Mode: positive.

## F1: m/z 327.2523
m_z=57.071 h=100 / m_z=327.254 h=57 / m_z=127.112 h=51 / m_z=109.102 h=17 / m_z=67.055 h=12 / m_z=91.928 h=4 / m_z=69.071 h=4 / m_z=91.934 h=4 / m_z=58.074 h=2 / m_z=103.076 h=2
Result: The ion is C19H35O4+. Possibly formed in the source. Confidence 0.99. tR 4.1 min.
Peak formulas, by exact mass: 57.071: C4H9+; 67.055: C5H7+; 109.102: C8H13+; 127.112: C8H15O+; 327.254: precursor

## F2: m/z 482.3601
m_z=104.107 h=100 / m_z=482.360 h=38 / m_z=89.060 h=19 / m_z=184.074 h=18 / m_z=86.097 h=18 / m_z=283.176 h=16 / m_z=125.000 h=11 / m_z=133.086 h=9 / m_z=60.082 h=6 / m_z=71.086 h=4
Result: Level 3: C24H52NO6P | [M+H]+ | LPC O-16:0 or isomer. Branching and the place of the chain on the backbone are not determined. Class: ether lysophosphatidylcholine. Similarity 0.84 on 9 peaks. tR 4.4 min.
Peak formulas, by exact mass: 60.082: C3H10N+; 71.086: C5H11+; 86.097: C5H12N+; 104.107: C5H14NO+; 125.000: C2H6O4P+; 482.360: precursor

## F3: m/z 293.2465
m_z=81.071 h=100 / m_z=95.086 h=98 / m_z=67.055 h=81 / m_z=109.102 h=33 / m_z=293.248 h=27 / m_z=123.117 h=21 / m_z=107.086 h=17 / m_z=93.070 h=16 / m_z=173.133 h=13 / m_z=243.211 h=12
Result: The ion is C19H33O2+. Class: Fatty Acyls. Confidence 1.00. tR 4.4 min.
Peak formulas, by exact mass: 67.055: C5H7+; 81.071: C6H9+; 93.070: C7H9+; 95.086: C7H11+ (C12H22O2 lost); 107.086: C8H11+ (C11H22O2 lost); 109.102: C8H13+ (C11H20O2 lost); 123.117: C9H15+ (C10H18O2 lost); 243.211: C18H27+ (CH6O2 lost); 293.248: precursor

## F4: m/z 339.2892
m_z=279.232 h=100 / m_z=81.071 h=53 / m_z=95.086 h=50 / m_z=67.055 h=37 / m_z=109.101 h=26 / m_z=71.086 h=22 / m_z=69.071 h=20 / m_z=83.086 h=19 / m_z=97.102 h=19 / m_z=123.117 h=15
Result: The ion is C21H39O3+. Possibly formed in the source. Confidence 1.00. tR 4.5 min.
Peak formulas, by exact mass: 67.055: C5H7+; 69.071: C5H9+; 71.086: C5H11+; 81.071: C6H9+; 83.086: C6H11+; 95.086: C7H11+; 97.102: C7H13+; 109.101: C8H13+; 123.117: C9H15+; 279.232: C18H31O2+ (C3H8O lost)

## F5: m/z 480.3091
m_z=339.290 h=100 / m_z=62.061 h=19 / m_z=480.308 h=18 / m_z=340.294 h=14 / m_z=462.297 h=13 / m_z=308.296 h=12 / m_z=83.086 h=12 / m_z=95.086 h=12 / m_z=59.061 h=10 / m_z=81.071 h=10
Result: Fragments are those of a lysophosphatidylethanolamine. Mass fits LPE 18:1, C23H46NO7P, as [M+H]+. tR 4.1 min.
Peak formulas, by exact mass: 62.061: C2H8NO+; 81.071: C6H9+; 83.086: C6H11+; 95.086: C7H11+; 308.296: C20H38NO+ (C3H9O6P lost); 339.290: C21H39O3+ (C2H8NO4P lost); 462.297: C23H45NO6P+ (H2O lost); 480.308: precursor

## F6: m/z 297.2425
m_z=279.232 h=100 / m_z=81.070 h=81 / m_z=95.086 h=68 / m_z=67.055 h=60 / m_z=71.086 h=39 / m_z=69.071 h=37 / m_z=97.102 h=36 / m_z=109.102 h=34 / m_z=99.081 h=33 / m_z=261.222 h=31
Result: The ion is C18H33O3+. Confidence 1.00. tR 4.5 min.
Peak formulas, by exact mass: 67.055: C5H7+; 69.071: C5H9+; 71.086: C5H11+; 81.070: C6H9+; 95.086: C7H11+; 97.102: C7H13+; 99.081: C6H11O+ (C12H22O2 lost); 109.102: C8H13+ (C10H20O3 lost); 261.222: C18H29O+ (2 H2O lost); 279.232: C18H31O2+ (H2O lost)

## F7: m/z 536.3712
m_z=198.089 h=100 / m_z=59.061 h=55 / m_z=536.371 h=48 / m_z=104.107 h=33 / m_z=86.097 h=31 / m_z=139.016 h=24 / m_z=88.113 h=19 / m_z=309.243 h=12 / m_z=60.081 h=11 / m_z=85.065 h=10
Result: The ion is C27H55NO7P+. Class: Glycerophospholipids. Confidence 1.00. tR 4.3 min.
Candidates for C27H55NO7P [M]+, with the chance of each: CCCCCCCCC=CCCCCCCCC(=O)OCC(O)COP(=O)(OC)OCC[N+](C)(C)C (30%); CCCCCCCCC=CCCCCCCCC(=O)OC(CO)COP(=O)(OC)OCC[N+](C)(C)C (in silico) (6%); something else (64%)
Peak formulas, by exact mass: 60.081: C3H10N+; 85.065: C5H9O+; 86.097: C5H12N+; 88.113: C5H14N+; 104.107: C5H14NO+; 139.016: C3H8O4P+; 198.089: C6H17NO4P+; 309.243: C19H33O3+; 536.371: precursor

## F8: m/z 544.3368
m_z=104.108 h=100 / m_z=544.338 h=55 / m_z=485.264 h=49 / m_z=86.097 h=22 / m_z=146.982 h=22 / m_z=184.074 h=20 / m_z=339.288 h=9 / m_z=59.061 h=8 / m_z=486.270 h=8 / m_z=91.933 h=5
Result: [M+Na]+ of LPC 18:1, C26H52NO7P; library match, given at the level the spectrum supports. (lysophosphatidylcholine). tR 4.1 min.
Peak formulas, by exact mass: 86.097: C5H12N+; 104.108: C5H14NO+; 146.982: C2H5NaO4P+; 339.288: C19H40NaO3+; 485.264: C23H43NaO7P+ (C3H9N lost); 544.338: precursor

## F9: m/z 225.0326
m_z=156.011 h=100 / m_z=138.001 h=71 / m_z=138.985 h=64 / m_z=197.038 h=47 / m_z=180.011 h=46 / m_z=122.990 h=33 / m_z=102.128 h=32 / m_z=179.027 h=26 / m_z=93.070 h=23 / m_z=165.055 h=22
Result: C9H9N2O3S+ fits the precursor and fragments; [M+H]+ of C9H8N2O3S. Structure not assigned. tR 4.6 min.
Peak formulas, by exact mass: 93.070: C7H9+ (C2N2O3S lost); 138.001: C6H4NOS+ (C3H5NO2 lost); 156.011: C6H6NO2S+ (C3H3NO lost); 165.055: C9H9O3+ (N2S lost); 180.011: C8H6NO2S+ (CH3NO lost); 197.038: C8H9N2O2S+ (CO lost)

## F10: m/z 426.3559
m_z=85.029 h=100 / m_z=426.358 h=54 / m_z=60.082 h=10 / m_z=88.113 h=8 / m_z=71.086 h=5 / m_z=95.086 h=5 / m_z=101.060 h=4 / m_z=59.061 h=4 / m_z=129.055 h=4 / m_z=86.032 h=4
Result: C25H47NO4, seen as [M+H]+: CAR 18:1. (acylcarnitine). tR 4.1 min.
Peak formulas, by exact mass: 60.082: C3H10N+; 71.086: C5H11+; 85.029: C4H5O2+; 95.086: C7H11+; 426.358: precursor

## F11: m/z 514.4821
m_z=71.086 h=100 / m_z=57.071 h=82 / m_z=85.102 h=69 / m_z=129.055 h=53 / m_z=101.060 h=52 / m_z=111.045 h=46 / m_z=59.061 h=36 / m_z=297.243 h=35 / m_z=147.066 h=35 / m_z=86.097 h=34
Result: The ion is C31H64NO4+. Class: Fatty Acyls. Confidence 1.00. tR 4.5 min.
Peak formulas, by exact mass: 57.071: C4H9+; 71.086: C5H11+; 85.102: C6H13+; 101.060: C5H9O2+; 111.045: C6H7O2+; 129.055: C6H9O3+; 147.066: C6H11O4+

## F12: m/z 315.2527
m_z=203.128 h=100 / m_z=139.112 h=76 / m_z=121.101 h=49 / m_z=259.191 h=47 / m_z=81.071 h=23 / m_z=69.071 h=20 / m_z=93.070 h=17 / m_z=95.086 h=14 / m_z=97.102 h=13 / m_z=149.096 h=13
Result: [M+H]+ of Dibutyl sebacate (C18H34O4); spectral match. CCCCOC(=O)CCCCCCCCC(=O)OCCCC. (Lipids and lipid-like molecules > Fatty Acyls). tR 4.5 min.
Peak formulas, by exact mass: 69.071: C5H9+; 81.071: C6H9+; 93.070: C7H9+; 95.086: C7H11+; 97.102: C7H13+; 121.101: C9H13+ (C9H22O4 lost); 139.112: C9H15O+ (C9H20O3 lost); 149.096: C10H13O+ (C8H22O3 lost); 203.128: C10H19O4+ (C8H16 lost); 259.191: C14H27O4+ (piece *OC(=O)CCCCCCCCC(=O)OCCCC)

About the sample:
Organism: Homo sapiens
Mass spectrometer: Q-Exactive
Study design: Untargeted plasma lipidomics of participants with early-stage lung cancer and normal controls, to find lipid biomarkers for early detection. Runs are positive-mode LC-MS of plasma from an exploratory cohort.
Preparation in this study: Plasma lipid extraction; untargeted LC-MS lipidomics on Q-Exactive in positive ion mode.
Run details: method: positive mode LC-MS, Q-Exactive; clinical group: early-stage lung cancer; material: plasma
Dataset: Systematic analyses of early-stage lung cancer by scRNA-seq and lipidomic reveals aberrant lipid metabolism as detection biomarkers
